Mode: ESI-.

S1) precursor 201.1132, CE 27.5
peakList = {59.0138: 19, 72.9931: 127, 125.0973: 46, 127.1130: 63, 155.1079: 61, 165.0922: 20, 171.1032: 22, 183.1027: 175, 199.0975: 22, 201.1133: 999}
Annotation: Ion formula C10H17O4-; adduct and structure open.

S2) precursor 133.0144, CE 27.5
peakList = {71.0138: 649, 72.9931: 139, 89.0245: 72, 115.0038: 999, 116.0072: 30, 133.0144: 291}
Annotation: Ion formula C4H5O5-; adduct and structure open. Class: Hydroxy acids and derivatives.

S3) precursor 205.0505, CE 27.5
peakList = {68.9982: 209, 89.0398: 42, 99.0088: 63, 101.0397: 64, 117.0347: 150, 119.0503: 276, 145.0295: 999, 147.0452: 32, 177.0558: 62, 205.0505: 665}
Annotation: Ion formula C11H9O4-; adduct and structure open.

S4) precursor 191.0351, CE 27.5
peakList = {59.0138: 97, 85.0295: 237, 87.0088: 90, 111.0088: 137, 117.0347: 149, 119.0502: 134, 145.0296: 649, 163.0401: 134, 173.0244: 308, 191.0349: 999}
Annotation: Ion formula C10H7O4-; adduct and structure open.

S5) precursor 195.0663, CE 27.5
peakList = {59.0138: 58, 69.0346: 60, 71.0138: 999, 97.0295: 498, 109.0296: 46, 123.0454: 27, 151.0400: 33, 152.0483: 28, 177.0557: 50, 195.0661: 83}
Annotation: Peaks explained: 177.0557 C10H9O3-, 109.0296 C6H5O2-, 97.0295 C5H5O2-, 71.0138 C3H3O2-, 69.0346 C4H5O-, 59.0138 C2H3O2-. Ion formula C10H11O4-; adduct and structure open.

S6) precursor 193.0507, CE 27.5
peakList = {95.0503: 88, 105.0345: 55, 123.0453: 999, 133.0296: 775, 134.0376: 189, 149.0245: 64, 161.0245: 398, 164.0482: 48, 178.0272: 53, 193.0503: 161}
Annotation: Level 3: related to the [M-H]- ion of Methyl 4-hydroxycinnamate, COC(=O)C=Cc1ccc(O)cc1, with +O (+15.9949 Da). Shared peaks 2, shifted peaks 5. So [M-H]- of C10H10O4. The formula is firmer than the structure.

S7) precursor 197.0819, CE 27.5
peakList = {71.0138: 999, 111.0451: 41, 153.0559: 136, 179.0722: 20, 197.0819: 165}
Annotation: C10H13O4-; most likely C10H14O4 as [M-H]-. No structure assigned.
Ranked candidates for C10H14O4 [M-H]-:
- CC1C(O)CC2C(C=O)=COC(O)C21, p=13%
- CC1OC2OC3OC(O)C4CC1C2C34, p=13%
- none of these, p=74%

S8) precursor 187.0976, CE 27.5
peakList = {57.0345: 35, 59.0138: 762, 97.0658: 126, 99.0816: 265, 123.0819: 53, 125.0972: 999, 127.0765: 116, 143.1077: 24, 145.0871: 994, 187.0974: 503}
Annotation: Ion formula C9H15O4-; adduct and structure open.

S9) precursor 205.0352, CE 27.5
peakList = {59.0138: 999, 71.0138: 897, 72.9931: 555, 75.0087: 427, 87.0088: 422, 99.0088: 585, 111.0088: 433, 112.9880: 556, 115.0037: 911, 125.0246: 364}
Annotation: Fragment formulas: 115.0037 C4H3O4-, 71.0138 C3H3O2-, 59.0138 C2H3O2-. Ion formula C7H9O7-; adduct and structure open.

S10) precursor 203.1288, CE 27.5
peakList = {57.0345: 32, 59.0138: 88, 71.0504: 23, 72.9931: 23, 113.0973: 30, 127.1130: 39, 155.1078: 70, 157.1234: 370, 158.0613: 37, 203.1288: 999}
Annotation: Ion formula C10H19O4-; adduct and structure open.

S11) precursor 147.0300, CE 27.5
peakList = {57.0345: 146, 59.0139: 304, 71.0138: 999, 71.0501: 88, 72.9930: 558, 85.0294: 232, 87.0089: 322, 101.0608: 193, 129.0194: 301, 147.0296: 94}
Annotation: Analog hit: Malic acid | O=C(O)CC(O)C(=O)O | [M-H]- | delta +14.0157 | +CH2. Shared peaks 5, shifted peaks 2. So [M-H]- of C5H8O5. The link is tentative.

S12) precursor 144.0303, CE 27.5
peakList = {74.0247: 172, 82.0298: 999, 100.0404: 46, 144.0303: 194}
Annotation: C5H6NO4-; most likely C5H7NO4 as [M-H]-. No structure assigned.
Ranked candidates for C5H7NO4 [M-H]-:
- 3-hydroxy-5-oxopyrrolidine-2-carboxylic acid, O=C1CC(O)C(C(=O)O)N1, p=28%
- 4-hydroxy-5-oxopyrrolidine-2-carboxylic acid, O=C1NC(C(=O)O)CC1O, p=13%
- 4-amino-5-oxooxolane-2-carboxylic acid, NC1CC(C(=O)O)OC1=O, p=10%
- none of these, p=49%

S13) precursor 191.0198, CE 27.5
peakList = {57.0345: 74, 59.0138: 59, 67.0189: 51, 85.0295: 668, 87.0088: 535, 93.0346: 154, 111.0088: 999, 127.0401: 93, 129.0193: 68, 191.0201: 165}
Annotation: [M-H]- of Citric acid (C6H8O7); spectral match. O=C(O)CC(O)(CC(=O)O)C(=O)O. Compound class: Organic acids and derivatives / Carboxylic acids and derivatives.

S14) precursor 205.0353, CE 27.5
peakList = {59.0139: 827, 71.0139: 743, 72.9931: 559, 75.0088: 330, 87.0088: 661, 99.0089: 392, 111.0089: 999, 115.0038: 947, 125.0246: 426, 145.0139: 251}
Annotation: Peaks explained: 115.0038 C4H3O4-, 111.0089 C5H3O3-, 71.0139 C3H3O2-, 59.0139 C2H3O2-. Ion formula C7H9O7-; adduct and structure open.

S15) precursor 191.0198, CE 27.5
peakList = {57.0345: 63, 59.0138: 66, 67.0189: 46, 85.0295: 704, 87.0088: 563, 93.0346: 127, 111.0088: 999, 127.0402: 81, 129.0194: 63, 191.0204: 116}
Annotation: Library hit: Citric acid; C6H8O7; [M-H]-; O=C(O)CC(O)(CC(=O)O)C(=O)O.

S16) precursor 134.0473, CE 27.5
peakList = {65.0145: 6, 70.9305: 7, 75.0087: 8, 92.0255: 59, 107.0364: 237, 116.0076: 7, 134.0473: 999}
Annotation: [M-H]- of C5H5N5: Adenine, Nc1nc[nH]c2ncnc1-2.
Ranked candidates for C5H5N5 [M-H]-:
- Adenine, Nc1nc[nH]c2ncnc1-2, p=95%
- none of these, p=5%

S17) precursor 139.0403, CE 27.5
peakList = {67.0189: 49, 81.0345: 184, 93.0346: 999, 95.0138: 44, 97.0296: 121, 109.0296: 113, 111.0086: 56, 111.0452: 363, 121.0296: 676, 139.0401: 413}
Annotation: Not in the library, but it fragments like 3-hydroxybenzyl alcohol (OCc1cccc(O)c1) offset by +15.9949 = +O. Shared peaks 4, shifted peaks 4. Likely C7H8O3, observed as [M-H]-. Treat the relationship as a lead only.

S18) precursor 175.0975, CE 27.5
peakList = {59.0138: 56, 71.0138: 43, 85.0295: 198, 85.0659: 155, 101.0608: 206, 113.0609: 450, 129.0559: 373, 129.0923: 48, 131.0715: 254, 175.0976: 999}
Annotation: Peaks explained: 131.0715 C6H11O3-, 129.0559 C6H9O3-, 113.0609 C6H9O2-, 101.0608 C5H9O2-, 85.0659 C5H9O-, 85.0295 C4H5O2-. Ion formula C8H15O4-; adduct and structure open.

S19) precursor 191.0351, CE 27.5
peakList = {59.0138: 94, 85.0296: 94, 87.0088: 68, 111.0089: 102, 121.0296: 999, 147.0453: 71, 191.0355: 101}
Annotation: Ion formula C10H7O4-; adduct and structure open.

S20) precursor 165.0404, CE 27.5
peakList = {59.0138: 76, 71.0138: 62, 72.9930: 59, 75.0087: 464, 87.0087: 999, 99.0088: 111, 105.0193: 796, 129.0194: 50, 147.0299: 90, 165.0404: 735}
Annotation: Ion formula C5H9O6-; adduct and structure open.

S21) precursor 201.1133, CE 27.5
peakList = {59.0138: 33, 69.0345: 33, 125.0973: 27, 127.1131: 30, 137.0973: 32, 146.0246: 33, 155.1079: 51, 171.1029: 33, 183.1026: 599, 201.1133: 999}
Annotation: Ion formula C10H17O4-; adduct and structure open.

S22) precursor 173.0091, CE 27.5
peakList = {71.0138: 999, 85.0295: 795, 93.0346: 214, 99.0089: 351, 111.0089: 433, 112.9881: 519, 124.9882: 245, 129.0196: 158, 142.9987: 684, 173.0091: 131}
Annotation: Main product ions: 142.9987 C5H3O5-, 85.0295 C4H5O2-, 71.0138 C3H3O2-. [M-H]- of C6H6O6. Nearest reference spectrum Dehydroascorbic acid, O=C1OC(C(O)CO)C(=O)C1=O; the fit is partial, so an isomer is as likely.

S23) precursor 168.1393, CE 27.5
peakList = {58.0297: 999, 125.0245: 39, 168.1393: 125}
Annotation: C10H18NO-; most likely C10H19NO as [M-H]-. No structure assigned.

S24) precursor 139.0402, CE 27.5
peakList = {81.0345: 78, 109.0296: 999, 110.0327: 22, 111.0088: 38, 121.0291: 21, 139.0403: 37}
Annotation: Ion formula C7H7O3-; adduct and structure open.

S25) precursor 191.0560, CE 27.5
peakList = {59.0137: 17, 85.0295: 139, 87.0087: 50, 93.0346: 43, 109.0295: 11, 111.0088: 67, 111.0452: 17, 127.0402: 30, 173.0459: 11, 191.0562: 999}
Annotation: Fragment formulas: 87.0087 C3H3O3-, 85.0295 C4H5O2-. Level 2: Quinic acid | C7H12O6 | [M-H]- | O=C(O)C1(O)CC(O)C(O)C(O)C1. Belongs to Organooxygen compounds.

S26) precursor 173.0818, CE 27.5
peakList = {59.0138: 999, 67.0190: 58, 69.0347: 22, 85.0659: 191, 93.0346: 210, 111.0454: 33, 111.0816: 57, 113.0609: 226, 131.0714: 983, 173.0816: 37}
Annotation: Ion formula C8H13O4-; adduct and structure open.

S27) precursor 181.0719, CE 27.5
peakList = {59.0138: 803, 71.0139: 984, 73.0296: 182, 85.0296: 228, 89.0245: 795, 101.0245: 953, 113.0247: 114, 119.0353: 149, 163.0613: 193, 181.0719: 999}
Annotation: Fragment formulas: 101.0245 C4H5O3-, 89.0245 C3H5O3-, 71.0139 C3H3O2-, 59.0138 C2H3O2-. Level 3: C6H14O6 | [M-H]- | Mannitol or isomer | OCC(O)C(O)C(O)C(O)CO. Class: Organic oxygen compounds / Organooxygen compounds.

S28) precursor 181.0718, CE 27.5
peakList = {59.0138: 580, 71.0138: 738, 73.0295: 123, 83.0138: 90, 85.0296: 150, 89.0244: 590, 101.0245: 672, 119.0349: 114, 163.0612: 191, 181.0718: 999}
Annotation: Fragment formulas: 163.0612 C6H11O5-, 101.0245 C4H5O3-, 89.0244 C3H5O3-, 85.0296 C4H5O2-, 71.0138 C3H3O2-, 59.0138 C2H3O2-. Level 3: C6H14O6 | [M-H]- | Mannitol or isomer | OCC(O)C(O)C(O)C(O)CO.

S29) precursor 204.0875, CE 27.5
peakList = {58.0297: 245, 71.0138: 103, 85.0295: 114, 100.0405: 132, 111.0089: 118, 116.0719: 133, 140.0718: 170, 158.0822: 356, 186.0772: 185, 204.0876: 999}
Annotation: Ion formula C8H14NO5-; adduct and structure open.

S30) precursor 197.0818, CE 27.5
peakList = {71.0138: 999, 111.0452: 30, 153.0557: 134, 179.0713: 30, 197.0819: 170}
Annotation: Fragments: 153.0557 C8H9O3-, 71.0138 C3H3O2-. C10H13O4-; most likely C10H14O4 as [M-H]-. No structure assigned.
Ranked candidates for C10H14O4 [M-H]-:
- CC1C(O)CC2C(C=O)=COC(O)C21, p=13%
- CC1OC2OC3OC(O)C4CC1C2C34, p=13%
- none of these, p=74%

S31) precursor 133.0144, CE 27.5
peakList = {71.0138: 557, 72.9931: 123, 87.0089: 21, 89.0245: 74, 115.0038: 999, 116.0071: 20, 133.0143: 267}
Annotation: Level 2: Malic acid | C4H6O5 | [M-H]- | O=C(O)CC(O)C(=O)O. Class: Organic acids and derivatives / Hydroxy acids and derivatives.

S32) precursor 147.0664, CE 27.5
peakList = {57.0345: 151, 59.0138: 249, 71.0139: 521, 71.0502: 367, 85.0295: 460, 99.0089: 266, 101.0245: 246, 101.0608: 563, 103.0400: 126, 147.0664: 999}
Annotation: Fragment formulas: 101.0608 C5H9O2-, 85.0295 C4H5O2-, 71.0502 C4H7O-, 71.0139 C3H3O2-. Ion formula C6H11O4-; adduct and structure open.

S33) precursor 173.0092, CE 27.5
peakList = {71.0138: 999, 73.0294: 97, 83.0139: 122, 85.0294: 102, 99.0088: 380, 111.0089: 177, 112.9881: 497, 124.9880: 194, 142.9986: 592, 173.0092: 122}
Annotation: C6H6O6, seen as [M-H]-. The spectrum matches Dehydroascorbic acid, O=C1OC(C(O)CO)C(=O)C1=O (MSI level 2). Stereochemistry is not determined. Compound class: Organoheterocyclic compounds / Lactones.

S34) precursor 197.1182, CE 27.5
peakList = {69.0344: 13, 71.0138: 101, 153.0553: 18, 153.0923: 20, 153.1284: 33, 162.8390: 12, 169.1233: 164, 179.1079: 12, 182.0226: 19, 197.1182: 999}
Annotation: Ion formula C11H17O3-; adduct and structure open.

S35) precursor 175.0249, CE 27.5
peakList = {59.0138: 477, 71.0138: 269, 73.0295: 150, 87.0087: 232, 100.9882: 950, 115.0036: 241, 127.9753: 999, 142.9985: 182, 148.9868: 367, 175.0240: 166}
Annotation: Ion formula C6H7O6-; adduct and structure open.

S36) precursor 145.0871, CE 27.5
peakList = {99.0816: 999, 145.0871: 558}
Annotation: Ion formula C7H13O3-; adduct and structure open.

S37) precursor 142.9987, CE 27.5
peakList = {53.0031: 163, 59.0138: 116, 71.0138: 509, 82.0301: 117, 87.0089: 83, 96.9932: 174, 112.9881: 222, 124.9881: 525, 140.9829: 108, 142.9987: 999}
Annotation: Ion formula C5H3O5-; adduct and structure open.

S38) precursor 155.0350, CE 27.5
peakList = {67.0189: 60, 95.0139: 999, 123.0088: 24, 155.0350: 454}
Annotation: Precursor ion composition C7H7O4-; no structure assigned.

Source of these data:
Source given for the study: Gardenia jasminoides
Mass spectrometer: Q Exactive
Study: Reference metabolome of Gardenia jasminoides, several tissues, redundant spectra removed
